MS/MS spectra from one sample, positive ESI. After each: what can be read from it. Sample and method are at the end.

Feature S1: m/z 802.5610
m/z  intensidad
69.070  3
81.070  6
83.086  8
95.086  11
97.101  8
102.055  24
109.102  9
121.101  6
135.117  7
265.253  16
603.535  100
Ion C43H81NO10P+, likely [M+H]+ of C43H80NO10P; structure open. Class: Glycerophospholipids. (p = 0.96). Retention 110 s.
Ranked candidates for C43H80NO10P [M+H]+: CCCCCCCCC=CCCCCCCCC(=O)OCC(COP(=O)(O)OC(C)C(N)C(=O)O)OC(=O)CCCCCCCC=CCCCCCCCC 14% | CCCCCCCCC=CCCCCCCCC(=O)OCC(COP(=O)(O)OCCNCC(=O)O)OC(=O)CCCCCCCC=CCCCCCCCC (in silico) 9% | CCCCCCCCC=CCCCCCCCC(=O)OCC(COP(=O)(O)OCC(N)C(=O)OC)OC(=O)CCCCCCCC=CCCCCCCCC 4% | none of these 73%

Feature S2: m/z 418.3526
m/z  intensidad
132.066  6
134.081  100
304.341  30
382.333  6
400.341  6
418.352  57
Best ion formula, uncertain: C23H48NO5+. (p = 0.69). Retention 111 s.

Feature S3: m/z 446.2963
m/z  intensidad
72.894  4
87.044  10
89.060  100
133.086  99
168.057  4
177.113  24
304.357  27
Fragments: 177.113 C8H17O4+, 133.086 C6H13O3+, 89.060 C4H9O2+, 87.044 C4H7O2+. Ion C19H44NO10+, likely [M+NH4]+ of C19H40O10; structure open. Class: Organooxygen compounds. (p = 0.96). Retention 110 s.
Ranked candidates for C19H40O10 [M+NH4]+: CC(O)COCCOCCOCCOCCOCCOCCOCCOCCO 27% | CC(CO)OCCOCCOCCOCCOCCOCCOCCOCCO (in silico) 9% | nonaethylene glycol monomethyl ether, COCCOCCOCCOCCOCCOCCOCCOCCOCCO 7% | OCCCOCCOCCOCCOCCOCCOCCOCCOCCO (in silico) 4% | none of these 53%

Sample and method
Sample origin: Komagataella phaffii
Instrument: Q Exactive HF
Run details: material: yeast cells lipid extract; method: 2D HILIC-RP LC-MS/MS, positive mode, Q Exactive HF, data-dependent
Study: Komagataella phaffii lipids 2D RP HILIC
